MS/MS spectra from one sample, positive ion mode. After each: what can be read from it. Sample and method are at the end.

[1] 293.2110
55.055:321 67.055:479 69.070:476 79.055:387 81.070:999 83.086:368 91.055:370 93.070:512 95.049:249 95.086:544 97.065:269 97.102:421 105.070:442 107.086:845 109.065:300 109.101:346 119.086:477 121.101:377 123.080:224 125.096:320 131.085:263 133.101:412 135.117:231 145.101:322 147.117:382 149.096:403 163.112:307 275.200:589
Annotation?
[M+H-2H2O]+ of FA 18:2;O3, C18H32O5; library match, given at the level the spectrum supports. The places of the oxygens and of any double bond are not determined. (fatty acid). tR 200 s.
Fragment ions: 55.055 C4H7+ | 67.055 C5H7+ | 69.070 C5H9+ | 79.055 C6H7+ | 81.070 C6H9+ | 83.086 C6H11+ | 91.055 C7H7+ | 93.070 C7H9+ | 95.049 C6H7O+ (C12H22O2 lost) | 95.086 C7H11+ (C11H18O3 lost) | 97.065 C6H9O+ (C12H20O2 lost) | 97.102 C7H13+ (C11H16O3 lost) | 105.070 C8H9+ (C10H20O3 lost) | 107.086 C8H11+ (C10H18O3 lost) | 109.065 C7H9O+ (C11H20O2 lost) | 109.101 C8H13+ (C10H16O3 lost) | 119.086 C9H11+ (C9H18O3 lost) | 123.080 C8H11O+ (C10H18O2 lost) | 125.096 C8H13O+ (C10H16O2 lost) | 131.085 C10H11+ (C8H18O3 lost) | 145.101 C11H13+ (C7H16O3 lost) | 147.117 C11H15+ (C7H14O3 lost) | 149.096 C10H13O+ (C8H16O2 lost) | 163.112 C11H15O+ (C7H14O2 lost)

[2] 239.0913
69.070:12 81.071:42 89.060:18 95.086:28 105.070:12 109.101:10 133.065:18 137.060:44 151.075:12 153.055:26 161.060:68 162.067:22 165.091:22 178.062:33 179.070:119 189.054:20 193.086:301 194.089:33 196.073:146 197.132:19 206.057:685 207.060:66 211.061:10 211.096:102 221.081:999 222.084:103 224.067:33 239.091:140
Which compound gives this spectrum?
Formula C12H14O5, ion [M+H]+. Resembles 3,4,5-Trimethoxycinnamic acid (COc1cc(C=CC(=O)O)cc(OC)c1OC) but not peak for peak; possibly an isomer. Belongs to Phenylpropanoids and polyketides > Cinnamic acids and derivatives. tR 223 s.
Fragment ions: 189.054 C11H9O3+ (CH6O2 lost) | 193.086 C11H13O3+ (CH2O2 lost) | 206.057 C11H10O4+• | 221.081 C12H13O4+ (H2O lost) | 239.091 C12H15O5+ (precursor)

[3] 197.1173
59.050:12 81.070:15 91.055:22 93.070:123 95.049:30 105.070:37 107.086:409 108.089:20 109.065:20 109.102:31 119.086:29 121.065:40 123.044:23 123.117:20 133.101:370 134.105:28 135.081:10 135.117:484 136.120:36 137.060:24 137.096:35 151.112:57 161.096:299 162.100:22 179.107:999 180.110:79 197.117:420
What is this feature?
[M+H]+ of Loliolide (C11H16O3); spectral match. CC1(C)CC(O)CC2(C)OC(=O)C=C12 Isomers are not excluded. (Benzofurans). tR 135 s.
Fragment ions: 81.070 C6H9+ (C5H8O3 lost) | 91.055 C7H7+ (C4H10O3 lost) | 93.070 C7H9+ (C4H8O3 lost) | 95.049 C6H7O+ (C5H10O2 lost) | 105.070 C8H9+ (C3H8O3 lost) | 107.086 C8H11+ (C3H6O3 lost) | 109.065 C7H9O+ (C4H8O2 lost) | 109.102 C8H13+ (C3H4O3 lost) | 119.086 C9H11+ (C2H6O3 lost) | 121.065 C8H9O+ (C3H8O2 lost) | 123.044 C7H7O2+ (C4H10O lost) | 135.081 C9H11O+ (C2H6O2 lost) | 137.060 C8H9O2+ (C3H8O lost) | 137.096 C9H13O+ (C2H4O2 lost) | 151.112 C10H15O+ (CH2O2 lost) | 161.096 C11H13O+ (2 H2O lost) | 179.107 C11H15O2+ (H2O lost) | 197.117 C11H17O3+ (precursor)

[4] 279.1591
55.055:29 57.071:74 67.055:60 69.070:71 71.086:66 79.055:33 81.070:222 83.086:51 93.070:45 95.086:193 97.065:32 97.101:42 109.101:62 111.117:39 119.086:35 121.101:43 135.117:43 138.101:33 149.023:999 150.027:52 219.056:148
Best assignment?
Level 3: C16H22O4 | [M+H]+ | Dibutyl phthalate or isomer | C(CCC)OC(=O)c1ccccc1C(=O)OCCCC. Belongs to Benzene and substituted derivatives. tR 49 s.
Fragment ions: 55.055 C4H7+ | 57.071 C4H9+ | 67.055 C5H7+ | 69.070 C5H9+ | 79.055 C6H7+ | 81.070 C6H9+ (C10H14O4 lost) | 95.086 C7H11+ (C9H12O4 lost) | 109.101 C8H13+ (C8H10O4 lost) | 119.086 C9H11+ (C7H12O4 lost) | 149.023 C8H5O3+ (C8H18O lost)

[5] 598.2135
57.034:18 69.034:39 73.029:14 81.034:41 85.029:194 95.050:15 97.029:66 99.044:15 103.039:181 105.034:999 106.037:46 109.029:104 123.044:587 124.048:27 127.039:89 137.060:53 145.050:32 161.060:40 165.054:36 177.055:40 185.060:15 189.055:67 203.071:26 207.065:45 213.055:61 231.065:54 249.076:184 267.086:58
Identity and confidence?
Level 2: C27H32O14 | [M+NH4]+ | c1(COC(=O)C2(O)C(O)CCC(O)C2O)cc(O)ccc1OC1OC(COC(=O)c2ccccc2)C(O)C(O)C1O Stereochemistry is not determined. Class: Organooxygen compounds. tR 135 s.
Fragment ions: 57.034 C3H5O+ | 69.034 C4H5O+ | 73.029 C3H5O2+ | 81.034 C5H5O+ | 85.029 C4H5O2+ | 95.050 C6H7O+ | 97.029 C5H5O2+ | 99.044 C5H7O2+ | 103.039 C4H7O3+ | 105.034 C7H5O+ | 109.029 C6H5O2+ | 123.044 C7H7O2+ | 127.039 C6H7O3+ | 137.060 C8H9O2+ | 145.050 C6H9O4+ | 161.060 C10H9O2+ | 165.054 C9H9O3+ | 177.055 C10H9O3+ | 185.060 C12H9O2+ | 189.055 C11H9O3+ | 203.071 C12H11O3+ | 207.065 C11H11O4+ | 213.055 C13H9O3+ | 231.065 C13H11O4+ | 249.076 C13H13O5+ | 267.086 C13H15O6+

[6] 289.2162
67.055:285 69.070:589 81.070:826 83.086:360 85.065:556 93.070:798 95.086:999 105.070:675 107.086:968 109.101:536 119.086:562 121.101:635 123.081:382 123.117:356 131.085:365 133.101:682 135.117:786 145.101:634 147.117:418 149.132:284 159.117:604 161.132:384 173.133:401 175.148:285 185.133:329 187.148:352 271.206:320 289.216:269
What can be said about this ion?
Formula C19H28O2, ion [M+H]+. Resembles androstanedione (CC12CCC3C(CCC4CC(=O)CCC43C)C1CCC2=O) but not peak for peak; possibly an isomer. The spectrum does not separate it from Dehydroepiandrosterone (CC12CCC3C(CC=C4CC(O)CCC43C)C1CCC2=O). Class: Lipids and lipid-like molecules / Steroids and steroid derivatives. tR 233 s.
Fragment ions: 81.070 C6H9+ | 93.070 C7H9+ (C12H20O2 lost) | 95.086 C7H11+ (C12H18O2 lost) | 105.070 C8H9+ (C11H20O2 lost) | 107.086 C8H11+ (C11H18O2 lost) | 109.101 C8H13+ (C11H16O2 lost) | 119.086 C9H11+ (C10H18O2 lost) | 123.081 C8H11O+ (C11H18O lost) | 131.085 C10H11+ (C9H18O2 lost) | 145.101 C11H13+ (C8H16O2 lost) | 147.117 C11H15+ (C8H14O2 lost) | 149.132 C11H17+ (C8H12O2 lost) | 159.117 C12H15+ (C7H14O2 lost) | 161.132 C12H17+ (C7H12O2 lost) | 173.133 C13H17+ (C6H12O2 lost) | 175.148 C13H19+ (C6H10O2 lost) | 185.133 C14H17+ (C5H12O2 lost) | 187.148 C14H19+ (C5H10O2 lost) | 271.206 C19H27O+ (H2O lost) | 289.216 C19H29O2+ (precursor)

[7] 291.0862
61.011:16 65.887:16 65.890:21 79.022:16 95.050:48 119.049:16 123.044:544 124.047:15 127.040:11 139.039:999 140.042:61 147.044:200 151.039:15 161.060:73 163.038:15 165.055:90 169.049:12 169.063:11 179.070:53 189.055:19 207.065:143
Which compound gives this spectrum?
epicatechin, C15H14O6, [M+H]+, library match (level 2). SMILES Oc1cc(O)c2c(c1)OC(c1ccc(O)c(O)c1)C(O)C2 Ambiguous: 3`,4,4`,5,7-Pentahydroxyflavan (Oc1cc(O)c2c(c1)OC(c1ccc(O)c(O)c1)CC2O) fits too. Class: Phenylpropanoids and polyketides > Flavonoids. tR 75 s.
Fragment ions: 95.050 C6H7O+ (C9H8O5 lost) | 119.049 C8H7O+ (C7H8O5 lost) | 123.044 C7H7O2+ (C8H8O4 lost) | 127.040 C6H7O3+ (C9H8O3 lost) | 139.039 C7H7O3+ (C8H8O3 lost) | 147.044 C9H7O2+ (C6H8O4 lost) | 151.039 C8H7O3+ (C7H8O3 lost) | 161.060 C10H9O2+ (C5H6O4 lost) | 163.038 C9H7O3+ (C6H8O3 lost) | 165.055 C9H9O3+ (C6H6O3 lost) | 169.049 C8H9O4+ (C7H6O2 lost) | 179.070 C10H11O3+ (C5H4O3 lost) | 189.055 C11H9O3+ (C4H6O3 lost) | 207.065 C11H11O4+ (C4H4O2 lost)

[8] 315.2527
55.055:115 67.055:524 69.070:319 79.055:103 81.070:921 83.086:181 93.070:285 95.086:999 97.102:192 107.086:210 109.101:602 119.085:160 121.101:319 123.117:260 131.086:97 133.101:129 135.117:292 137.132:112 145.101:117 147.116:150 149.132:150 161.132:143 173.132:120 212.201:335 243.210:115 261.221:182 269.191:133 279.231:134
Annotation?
[M+H]+ of FA 18:1;O2, C18H34O4; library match, given at the level the spectrum supports. (fatty acid). tR 208 s.
Fragment ions: 55.055 C4H7+ | 67.055 C5H7+ | 69.070 C5H9+ | 79.055 C6H7+ | 81.070 C6H9+ | 83.086 C6H11+ | 93.070 C7H9+ | 95.086 C7H11+ | 97.102 C7H13+ | 107.086 C8H11+ | 109.101 C8H13+ | 119.085 C9H11+ (C9H24O4 lost) | 131.086 C10H11+ (C8H24O4 lost) | 137.132 C10H17+ (C8H18O4 lost) | 145.101 C11H13+ (C7H22O4 lost) | 147.116 C11H15+ (C7H20O4 lost) | 149.132 C11H17+ (C7H18O4 lost) | 173.132 C13H17+ (C5H18O4 lost) | 261.221 C18H29O+ (3 H2O lost)

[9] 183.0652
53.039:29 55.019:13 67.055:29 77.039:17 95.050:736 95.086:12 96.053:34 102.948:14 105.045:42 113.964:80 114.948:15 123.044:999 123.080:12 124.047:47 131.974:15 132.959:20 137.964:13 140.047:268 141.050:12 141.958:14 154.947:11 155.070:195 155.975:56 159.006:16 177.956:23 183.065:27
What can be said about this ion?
Putatively Syringaldehyde (C9H10O4, [M+H]+): COc1cc(C=O)cc(OC)c1O. (Benzenoids > Phenols). tR 118 s.
Fragment ions: 53.039 C4H5+ (C5H6O4 lost) | 55.019 C3H3O+ (C6H8O3 lost) | 67.055 C5H7+ (C4H4O4 lost) | 77.039 C6H5+ phenyl | 95.050 C6H7O+ (C3H4O3 lost) | 123.044 C7H7O2+ (C2H4O2 lost) | 140.047 C7H8O3+• | 155.070 C8H11O3+ (CO lost) | 183.065 C9H11O4+ (precursor)

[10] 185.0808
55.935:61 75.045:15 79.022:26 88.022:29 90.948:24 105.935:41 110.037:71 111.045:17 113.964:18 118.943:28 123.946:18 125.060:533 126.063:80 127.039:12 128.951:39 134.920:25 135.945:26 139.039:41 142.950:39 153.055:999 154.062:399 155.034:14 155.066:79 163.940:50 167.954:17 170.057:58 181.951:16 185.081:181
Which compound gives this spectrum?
Level 2: 3,4,5-Trimethoxyphenol | C9H12O4 | [M+H]+ | COc1cc(O)cc(OC)c1OC Regioisomers cannot be ruled out by MS2. Compound class: Phenols. tR 88 s.
Fragment ions: 75.045 C3H7O2+ (C6H6O2 lost) | 111.045 C6H7O2+ (C3H6O2 lost) | 125.060 C7H9O2+ (C2H4O2 lost) | 127.039 C6H7O3+ (C3H6O lost) | 139.039 C7H7O3+ (C2H6O lost) | 153.055 C8H9O3+ (CH4O lost) | 154.062 C8H10O3+• | 155.034 C7H7O4+ (C2H6 lost) | 185.081 C9H13O4+ (precursor)

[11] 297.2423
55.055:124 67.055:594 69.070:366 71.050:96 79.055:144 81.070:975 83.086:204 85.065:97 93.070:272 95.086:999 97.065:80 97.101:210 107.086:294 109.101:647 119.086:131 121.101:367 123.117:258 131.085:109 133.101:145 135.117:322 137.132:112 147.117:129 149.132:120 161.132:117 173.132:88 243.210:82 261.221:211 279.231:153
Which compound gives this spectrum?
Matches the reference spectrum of FA 18:2;O: C18H32O3, ion [M+H]+. Belongs to fatty acid. tR 207 s.
Fragment ions: 55.055 C4H7+ | 67.055 C5H7+ | 69.070 C5H9+ | 71.050 C4H7O+ | 79.055 C6H7+ | 81.070 C6H9+ | 83.086 C6H11+ | 85.065 C5H9O+ | 93.070 C7H9+ | 95.086 C7H11+ | 97.065 C6H9O+ | 97.101 C7H13+ | 107.086 C8H11+ (C10H22O3 lost) | 109.101 C8H13+ (C10H20O3 lost) | 119.086 C9H11+ (C9H22O3 lost) | 131.085 C10H11+ (C8H22O3 lost) | 137.132 C10H17+ (C8H16O3 lost) | 147.117 C11H15+ (C7H18O3 lost) | 149.132 C11H17+ (C7H16O3 lost) | 161.132 C12H17+ (C6H16O3 lost) | 243.210 C18H27+ (3 H2O lost) | 261.221 C18H29O+ (2 H2O lost)

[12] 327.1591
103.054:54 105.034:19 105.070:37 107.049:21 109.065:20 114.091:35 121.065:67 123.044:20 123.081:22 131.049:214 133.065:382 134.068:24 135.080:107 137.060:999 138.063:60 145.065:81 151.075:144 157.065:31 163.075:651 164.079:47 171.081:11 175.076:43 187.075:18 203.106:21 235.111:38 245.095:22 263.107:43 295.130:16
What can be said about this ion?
[M+H-2H2O]+, C20H26O6, COc1cc(CC(CO)C(CO)Cc2ccc(O)c(OC)c2)ccc1O, Secoisolariciresinol [level 2]. Class: Dibenzylbutane lignans. tR 126 s.
Fragment ions: 103.054 C8H7+ | 105.070 C8H9+ | 107.049 C7H7O+ hydroxybenzyl | 109.065 C7H9O+ | 121.065 C8H9O+ | 123.081 C8H11O+ | 131.049 C9H7O+ (C11H16O3 lost) | 133.065 C9H9O+ (C11H14O3 lost) | 135.080 C9H11O+ (C11H12O3 lost) | 137.060 C8H9O2+ from *Cc1ccc(O)c(OC)c1 | 145.065 C10H9O+ (C10H14O3 lost) | 151.075 C9H11O2+ (C11H12O2 lost) | 157.065 C11H9O+ (C9H14O3 lost) | 163.075 C10H11O2+ (C10H12O2 lost) | 171.081 C12H11O+ (C8H12O3 lost) | 175.076 C11H11O2+ (C9H12O2 lost) | 187.075 C12H11O2+ (C8H12O2 lost) | 263.107 C18H15O2+ (C2H8O2 lost)

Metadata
Sample origin: Euphorbiaceae
Mass spectrometer: Q-Exactive Plus
Preparation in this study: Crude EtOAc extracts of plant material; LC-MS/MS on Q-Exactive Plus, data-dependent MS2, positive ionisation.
Study design: Crude ethyl acetate extracts of many endemic New Caledonian Euphorbiaceae plant specimens were profiled by untargeted LC-MS/MS for biodiversity and natural product discovery. Each run is a different specimen extract.
This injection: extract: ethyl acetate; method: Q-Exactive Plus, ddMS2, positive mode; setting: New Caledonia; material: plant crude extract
Study: New Caledonian Euphorbiaceae part2
Repository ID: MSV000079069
